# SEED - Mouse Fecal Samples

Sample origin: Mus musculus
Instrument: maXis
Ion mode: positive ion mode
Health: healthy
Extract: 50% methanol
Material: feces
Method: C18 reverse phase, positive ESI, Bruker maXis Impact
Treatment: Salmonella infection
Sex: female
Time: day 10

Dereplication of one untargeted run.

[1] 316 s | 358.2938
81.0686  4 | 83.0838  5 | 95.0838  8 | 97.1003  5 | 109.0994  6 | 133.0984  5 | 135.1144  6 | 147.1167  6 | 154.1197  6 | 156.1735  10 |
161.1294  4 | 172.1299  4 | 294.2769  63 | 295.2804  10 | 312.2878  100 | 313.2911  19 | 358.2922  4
Composition C20H40NO4+; not identified further. Confidence 1.00.
Peak assignments: 81.0686: C6H9+; 83.0838: C6H11+; 95.0838: C7H11+; 97.1003: C7H13+; 109.0994: C8H13+; 135.1144: C10H15+; 156.1735: C10H22N+; 294.2769: C19H36NO+; 312.2878: C19H38NO2+; 358.2922: C20H40NO4+ precursor

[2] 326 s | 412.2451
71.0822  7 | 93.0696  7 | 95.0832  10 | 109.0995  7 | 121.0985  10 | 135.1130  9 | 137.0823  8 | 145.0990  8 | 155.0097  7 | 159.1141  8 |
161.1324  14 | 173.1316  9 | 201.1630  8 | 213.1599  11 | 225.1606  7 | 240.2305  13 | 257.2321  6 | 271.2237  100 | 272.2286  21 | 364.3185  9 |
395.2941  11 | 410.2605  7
LPE 13:0, C18H38NO7P, [M+H]+; lysophosphatidylethanolamine by its class-specific fragments.
Peak assignments: 93.0696: C7H9+; 109.0995: C8H13+; 145.0990: C11H13+; 159.1141: C12H15+; 173.1316: C13H17+; 225.1606: C17H21+; 240.2305: C15H30NO+; 271.2237: C16H31O3+

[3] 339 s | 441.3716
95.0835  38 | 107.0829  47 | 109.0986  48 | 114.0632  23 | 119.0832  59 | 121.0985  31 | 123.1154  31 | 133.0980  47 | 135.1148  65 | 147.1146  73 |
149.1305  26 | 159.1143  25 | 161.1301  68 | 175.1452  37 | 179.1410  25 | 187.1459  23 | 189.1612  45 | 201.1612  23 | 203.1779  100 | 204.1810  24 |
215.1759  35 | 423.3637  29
Composition C30H49O2+; not identified further. Confidence 1.00.
Peak assignments: 95.0835: C7H11+; 119.0832: C9H11+; 123.1154: C9H15+; 135.1148: C10H15+; 147.1146: C11H15+; 149.1305: C11H17+; 159.1143: C12H15+; 161.1301: C12H17+; 175.1452: C13H19+; 179.1410: C12H19O+; 187.1459: C14H19+; 189.1612: C14H21+; 201.1612: C15H21+; 203.1779: C15H23+; 215.1759: C16H23+

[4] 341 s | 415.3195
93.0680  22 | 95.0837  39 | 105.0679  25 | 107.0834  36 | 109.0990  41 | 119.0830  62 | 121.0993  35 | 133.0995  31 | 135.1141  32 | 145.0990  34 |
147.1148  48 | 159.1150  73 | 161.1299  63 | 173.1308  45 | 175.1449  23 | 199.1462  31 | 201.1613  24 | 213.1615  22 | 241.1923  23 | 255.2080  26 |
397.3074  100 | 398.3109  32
Composition C27H43O3+; not identified further. Class: Steroids and steroid derivatives. Confidence 1.00.
Peak assignments: 93.0680: C7H9+; 95.0837: C7H11+; 105.0679: C8H9+; 107.0834: C8H11+; 109.0990: C8H13+; 121.0993: C9H13+; 133.0995: C10H13+; 145.0990: C11H13+; 147.1148: C11H15+; 159.1150: C12H15+; 161.1299: C12H17+; 173.1308: C13H17+; 199.1462: C15H19+; 201.1613: C15H21+; 213.1615: C16H21+; 241.1923: C18H25+; 255.2080: C19H27+; 397.3074: C27H41O2+

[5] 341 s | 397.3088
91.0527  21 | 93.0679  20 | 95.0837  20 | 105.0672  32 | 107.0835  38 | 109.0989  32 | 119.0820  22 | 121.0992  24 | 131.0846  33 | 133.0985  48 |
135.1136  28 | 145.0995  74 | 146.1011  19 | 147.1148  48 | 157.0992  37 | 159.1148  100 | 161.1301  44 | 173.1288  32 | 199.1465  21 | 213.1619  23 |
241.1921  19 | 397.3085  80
Composition C27H41O2+; not identified further. Confidence 1.00. Co-elutes with 4, which gives this ion as a fragment: possibly formed in the source.
Peak assignments: 91.0527: C7H7+; 93.0679: C7H9+; 95.0837: C7H11+; 107.0835: C8H11+; 109.0989: C8H13+; 121.0992: C9H13+; 131.0846: C10H11+; 145.0995: C11H13+; 147.1148: C11H15+; 157.0992: C12H13+; 159.1148: C12H15+; 161.1301: C12H17+; 199.1465: C15H19+; 213.1619: C16H21+; 241.1921: C18H25+; 397.3085: C27H41O2+ precursor

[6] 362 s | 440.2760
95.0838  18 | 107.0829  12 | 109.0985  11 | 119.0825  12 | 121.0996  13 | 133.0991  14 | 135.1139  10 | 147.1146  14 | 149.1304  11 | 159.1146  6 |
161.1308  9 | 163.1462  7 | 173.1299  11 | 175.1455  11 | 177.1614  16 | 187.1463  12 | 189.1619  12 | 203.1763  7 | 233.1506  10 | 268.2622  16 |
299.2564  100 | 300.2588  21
Fragments are those of a lysophosphatidylethanolamine. Mass fits LPE 15:0, C20H42NO7P, as [M+H]+.
Peak assignments: 95.0838: C7H11+; 121.0996: C9H13+; 133.0991: C10H13+; 147.1146: C11H15+; 149.1304: C11H17+; 159.1146: C12H15+; 161.1308: C12H17+; 163.1462: C12H19+; 173.1299: C13H17+; 175.1455: C13H19+; 177.1614: C13H21+; 187.1463: C14H19+; 189.1619: C14H21+; 203.1763: C15H23+; 233.1506: C15H21O2+; 299.2564: C18H35O3+

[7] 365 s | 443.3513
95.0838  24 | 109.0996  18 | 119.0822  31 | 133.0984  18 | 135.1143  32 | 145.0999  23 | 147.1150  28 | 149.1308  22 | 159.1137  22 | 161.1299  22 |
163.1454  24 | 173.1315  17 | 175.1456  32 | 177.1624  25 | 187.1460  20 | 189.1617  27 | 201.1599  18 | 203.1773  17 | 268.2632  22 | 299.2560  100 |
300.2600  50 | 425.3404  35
Composition C29H47O3+; not identified further. Confidence 0.97.
Chance of each structure for C29H46O3 [M+H]+: 0.07 CC1(C)CCC2C(=O)CC3(C)C(=CCC4C5(C)CCC(O)C(C)(CO)C5CCC43C)C2C1 (in silico); 0.04 CC1CCC23COC4(CCC5C6(C)CCC(O)C(C)(C)C6CCC5(C)C4(C)CC2=O)C3C1; 0.03 CC1(C)CCC2(O)C(=O)CC3(C)C(=CCC4C5(C)CCC(O)C(C)(C)C5CCC43C)C2C1; 0.03 Clerodolone, C=C(C)C1(O)CCC2CCC3(C)C(C(=O)CC4C5(C)CCC(O)C(C)(C)C5CCC43C)C21; 0.83 something else
Peak assignments: 95.0838: C7H11+; 109.0996: C8H13+; 135.1143: C10H15+; 145.0999: C11H13+; 147.1150: C11H15+; 149.1308: C11H17+; 161.1299: C12H17+; 163.1454: C12H19+; 173.1315: C13H17+; 175.1456: C13H19+; 177.1624: C13H21+; 187.1460: C14H19+; 189.1617: C14H21+; 203.1773: C15H23+; 299.2560: C18H35O3+

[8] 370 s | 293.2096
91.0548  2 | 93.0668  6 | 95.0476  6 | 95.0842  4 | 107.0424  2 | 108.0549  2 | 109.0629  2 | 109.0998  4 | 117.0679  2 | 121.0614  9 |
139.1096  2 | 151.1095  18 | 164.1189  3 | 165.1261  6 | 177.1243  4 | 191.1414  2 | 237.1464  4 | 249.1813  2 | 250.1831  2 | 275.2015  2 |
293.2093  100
Composition C18H29O3+; not identified further. Confidence 1.00.
Chance of each structure for C18H28O3 [M+H]+: 0.13 FA 18:4+1O, CCC=CCC1C(=O)C=CC1CCCCCCCC(=O)O; 0.87 something else
Peak assignments: 95.0476: C6H7O+; 95.0842: C7H11+; 109.0629: C7H9O+; 109.0998: C8H13+; 117.0679: C9H9+; 139.1096: C9H15O+; 151.1095: C10H15O+; 165.1261: C11H17O+; 177.1243: C12H17O+; 191.1414: C13H19O+; 237.1464: C14H21O3+; 249.1813: C16H25O2+; 293.2093: C18H29O3+ precursor

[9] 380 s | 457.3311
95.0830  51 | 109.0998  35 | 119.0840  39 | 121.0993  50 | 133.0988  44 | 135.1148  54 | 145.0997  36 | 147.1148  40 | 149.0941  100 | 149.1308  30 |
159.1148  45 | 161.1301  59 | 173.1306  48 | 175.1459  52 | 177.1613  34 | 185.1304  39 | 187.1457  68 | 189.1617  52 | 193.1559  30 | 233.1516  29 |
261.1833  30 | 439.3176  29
Level 3: related to the [M+H-H2O]+ ion of Maslinic acid, CC1(C)CCC2(C(=O)O)CCC3(C)C(=CCC4C5(C)CC(O)C(O)C(C)(C)C5CCC43C)C2C1, with +O -CH2 (+1.9793 Da). That gives C29H45O4+. Treat the relationship as a lead only.
Peak assignments: 109.0998: C8H13+; 119.0840: C9H11+; 121.0993: C9H13+; 133.0988: C10H13+; 135.1148: C10H15+; 145.0997: C11H13+; 147.1148: C11H15+; 149.0941: C10H13O+; 149.1308: C11H17+; 159.1148: C12H15+; 161.1301: C12H17+; 173.1306: C13H17+; 175.1459: C13H19+; 185.1304: C14H17+; 187.1457: C14H19+; 189.1617: C14H21+; 193.1559: C13H21O+; 261.1833: C17H25O2+; 439.3176: C29H43O3+

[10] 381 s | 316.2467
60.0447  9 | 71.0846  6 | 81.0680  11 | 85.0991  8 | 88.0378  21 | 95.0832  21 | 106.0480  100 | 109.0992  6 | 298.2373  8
Level 2: C17H33NO4 | [M+H]+ | CCCCCCCCCCCCCC(=O)NC(CO)C(=O)O Chain isomers are possible.
Peak assignments: 81.0680: C6H9+; 88.0378: C3H6NO2+; 106.0480: C3H8NO3+; 109.0992: C8H13+

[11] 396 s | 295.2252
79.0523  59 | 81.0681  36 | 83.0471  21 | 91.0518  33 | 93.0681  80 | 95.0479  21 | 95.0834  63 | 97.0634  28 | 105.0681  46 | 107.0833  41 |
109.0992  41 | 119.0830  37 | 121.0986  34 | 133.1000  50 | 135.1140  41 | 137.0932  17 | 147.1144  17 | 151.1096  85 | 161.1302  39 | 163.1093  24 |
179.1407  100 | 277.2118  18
Ion C18H31O3+, likely [M+H]+ of C18H30O3; structure open. Confidence 0.92.
Peak assignments: 79.0523: C6H7+; 81.0681: C6H9+; 83.0471: C5H7O+; 93.0681: C7H9+; 95.0479: C6H7O+; 95.0834: C7H11+; 97.0634: C6H9O+; 105.0681: C8H9+; 107.0833: C8H11+; 109.0992: C8H13+; 133.1000: C10H13+; 147.1144: C11H15+; 151.1096: C10H15O+; 161.1302: C12H17+; 163.1093: C11H15O+; 179.1407: C12H19O+; 277.2118: C18H29O2+

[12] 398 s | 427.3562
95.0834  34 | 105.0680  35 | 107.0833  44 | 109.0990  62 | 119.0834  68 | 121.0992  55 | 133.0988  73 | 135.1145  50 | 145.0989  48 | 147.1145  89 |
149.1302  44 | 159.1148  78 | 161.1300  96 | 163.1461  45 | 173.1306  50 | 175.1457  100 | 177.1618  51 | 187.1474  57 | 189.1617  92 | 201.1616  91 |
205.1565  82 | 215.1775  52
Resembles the [M+H]+ spectrum of Soyaspongenol C (CC1(C)C=CC2(C)CCC3(C)C(=CCC4C5(C)CCC(O)C(C)(CO)C5CCC43C)C2C1, m/z 441.3727); the precursor differs by -CH2. Likely C29H46O2, observed as [M+H]+. Likely change: one CH2 fewer (demethylated form or lower homolog). The link is tentative.
Peak assignments: 95.0834: C7H11+; 105.0680: C8H9+; 107.0833: C8H11+; 109.0990: C8H13+; 119.0834: C9H11+; 121.0992: C9H13+; 133.0988: C10H13+; 135.1145: C10H15+; 145.0989: C11H13+; 147.1145: C11H15+; 149.1302: C11H17+; 159.1148: C12H15+; 161.1300: C12H17+; 163.1461: C12H19+; 173.1306: C13H17+; 175.1457: C13H19+; 177.1618: C13H21+; 189.1617: C14H21+; 201.1616: C15H21+; 205.1565: C14H21O+; 215.1775: C16H23+

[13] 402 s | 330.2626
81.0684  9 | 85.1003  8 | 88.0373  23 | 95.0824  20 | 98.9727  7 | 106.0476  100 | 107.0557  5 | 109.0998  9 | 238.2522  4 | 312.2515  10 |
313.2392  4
Ion C18H36NO4+, likely [M+H]+ of C18H35NO4; structure open. Confidence 0.98.
Chance of each structure for C18H35NO4 [M+H]+: 0.12 Ser-C15:0, CCCCCCCCCCCCCCC(=O)NC(CO)C(=O)O (in silico); 0.88 something else
Peak assignments: 81.0684: C6H9+; 85.1003: C6H13+; 88.0373: C3H6NO2+; 106.0476: C3H8NO3+; 109.0998: C8H13+; 312.2515: C18H34NO3+

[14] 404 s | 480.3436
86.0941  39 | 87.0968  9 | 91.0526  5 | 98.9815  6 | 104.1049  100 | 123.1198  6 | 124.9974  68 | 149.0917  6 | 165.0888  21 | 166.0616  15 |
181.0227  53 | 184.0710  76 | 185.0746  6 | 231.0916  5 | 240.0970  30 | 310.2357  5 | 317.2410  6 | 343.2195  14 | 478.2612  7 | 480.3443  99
C24H50NO6P, seen as [M+H]+: LPC O-16:1.
Peak assignments: 104.1049: C5H14NO+; 124.9974: C2H6O4P+; 165.0888: C10H13O2+; 166.0616: C5H13NO3P+; 184.0710: C5H15NO4P+; 240.0970: C8H19NO5P+; 480.3443: C24H51NO6P+ precursor

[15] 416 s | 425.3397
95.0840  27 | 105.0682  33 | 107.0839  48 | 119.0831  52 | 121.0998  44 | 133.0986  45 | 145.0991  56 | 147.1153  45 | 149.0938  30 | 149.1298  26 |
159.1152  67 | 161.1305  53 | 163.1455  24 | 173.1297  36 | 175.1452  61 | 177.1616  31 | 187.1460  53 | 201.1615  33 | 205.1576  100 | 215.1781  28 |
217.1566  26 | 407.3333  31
Composition C29H45O2+; not identified further. Confidence 1.00.
Peak assignments: 95.0840: C7H11+; 105.0682: C8H9+; 107.0839: C8H11+; 119.0831: C9H11+; 121.0998: C9H13+; 133.0986: C10H13+; 145.0991: C11H13+; 147.1153: C11H15+; 149.0938: C10H13O+; 149.1298: C11H17+; 159.1152: C12H15+; 161.1305: C12H17+; 163.1455: C12H19+; 173.1297: C13H17+; 175.1452: C13H19+; 177.1616: C13H21+; 187.1460: C14H19+; 201.1615: C15H21+; 205.1576: C14H21O+; 215.1781: C16H23+; 217.1566: C15H21O+

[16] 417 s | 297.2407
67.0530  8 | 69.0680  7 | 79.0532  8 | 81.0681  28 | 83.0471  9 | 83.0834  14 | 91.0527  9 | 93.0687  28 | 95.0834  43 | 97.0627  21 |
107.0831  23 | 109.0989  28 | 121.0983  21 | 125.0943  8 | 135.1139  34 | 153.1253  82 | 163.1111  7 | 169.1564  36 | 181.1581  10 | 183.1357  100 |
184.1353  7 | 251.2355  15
Composition C18H33O3+; not identified further. Confidence 1.00.
Peak assignments: 67.0530: C5H7+; 69.0680: C5H9+; 79.0532: C6H7+; 81.0681: C6H9+; 91.0527: C7H7+; 93.0687: C7H9+; 95.0834: C7H11+; 97.0627: C6H9O+; 109.0989: C8H13+; 125.0943: C8H13O+; 153.1253: C10H17O+; 169.1564: C11H21O+; 183.1357: C11H19O2+; 251.2355: C17H31O+

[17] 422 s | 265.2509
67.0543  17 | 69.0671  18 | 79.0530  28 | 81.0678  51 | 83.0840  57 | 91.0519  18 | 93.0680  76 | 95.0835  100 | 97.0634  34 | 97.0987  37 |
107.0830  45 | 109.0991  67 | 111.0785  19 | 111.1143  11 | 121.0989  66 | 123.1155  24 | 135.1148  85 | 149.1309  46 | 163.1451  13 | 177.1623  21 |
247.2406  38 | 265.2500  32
Composition C18H33O+; not identified further. Confidence 1.00.
Peak assignments: 67.0543: C5H7+; 79.0530: C6H7+; 83.0840: C6H11+; 93.0680: C7H9+; 95.0835: C7H11+; 97.0634: C6H9O+; 109.0991: C8H13+; 111.0785: C7H11O+; 121.0989: C9H13+; 123.1155: C9H15+; 135.1148: C10H15+; 149.1309: C11H17+; 177.1623: C13H21+; 247.2406: C18H31+; 265.2500: C18H33O+ precursor

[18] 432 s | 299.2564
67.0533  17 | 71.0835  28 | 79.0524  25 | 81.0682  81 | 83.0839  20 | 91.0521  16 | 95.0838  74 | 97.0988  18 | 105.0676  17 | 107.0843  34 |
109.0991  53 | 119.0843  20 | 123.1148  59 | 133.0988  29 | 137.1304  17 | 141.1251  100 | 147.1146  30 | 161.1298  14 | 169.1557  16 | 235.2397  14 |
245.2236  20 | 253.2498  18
Level 3: related to the [M+H]+ ion of 8-hydroxy-8-(3-octyloxiran-2-yl)octanoic acid, CCCCCCCCC1OC1C(O)CCCCCCC(=O)O, with -O (-15.9949 Da). So [M+H]+ of C18H34O3. The scaffold is a hypothesis.
Peak assignments: 79.0524: C6H7+; 81.0682: C6H9+; 83.0839: C6H11+; 95.0838: C7H11+; 105.0676: C8H9+; 107.0843: C8H11+; 109.0991: C8H13+; 119.0843: C9H11+; 123.1148: C9H15+; 133.0988: C10H13+; 137.1304: C10H17+; 141.1251: C9H17O+; 147.1146: C11H15+; 161.1298: C12H17+; 169.1557: C11H21O+; 235.2397: C17H31+; 245.2236: C18H29+

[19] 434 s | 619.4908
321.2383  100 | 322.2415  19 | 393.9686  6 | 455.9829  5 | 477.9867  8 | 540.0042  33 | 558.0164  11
Composition C36H68NaO6+; not identified further. Confidence 0.90.

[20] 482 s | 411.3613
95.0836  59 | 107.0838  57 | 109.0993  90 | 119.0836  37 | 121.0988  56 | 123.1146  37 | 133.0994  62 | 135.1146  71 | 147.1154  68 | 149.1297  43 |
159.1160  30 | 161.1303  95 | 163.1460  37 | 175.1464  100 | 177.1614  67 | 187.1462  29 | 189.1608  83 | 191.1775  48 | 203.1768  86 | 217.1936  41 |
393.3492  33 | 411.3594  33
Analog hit: Soyaspongenol C | CC1(C)C=CC2(C)CCC3(C)C(=CCC4C5(C)CCC(O)C(C)(CO)C5CCC43C)C2C1 | [M+H]+ | delta -30.0106 | -CH2O. So [M+H]+ of C29H46O. The scaffold is a hypothesis.
Peak assignments: 95.0836: C7H11+; 107.0838: C8H11+; 109.0993: C8H13+; 119.0836: C9H11+; 121.0988: C9H13+; 123.1146: C9H15+; 133.0994: C10H13+; 135.1146: C10H15+; 147.1154: C11H15+; 149.1297: C11H17+; 159.1160: C12H15+; 161.1303: C12H17+; 163.1460: C12H19+; 175.1464: C13H19+; 177.1614: C13H21+; 187.1462: C14H19+; 189.1608: C14H21+; 191.1775: C14H23+; 203.1768: C15H23+; 217.1936: C16H25+; 393.3492: C29H45+; 411.3594: C29H47O+ precursor
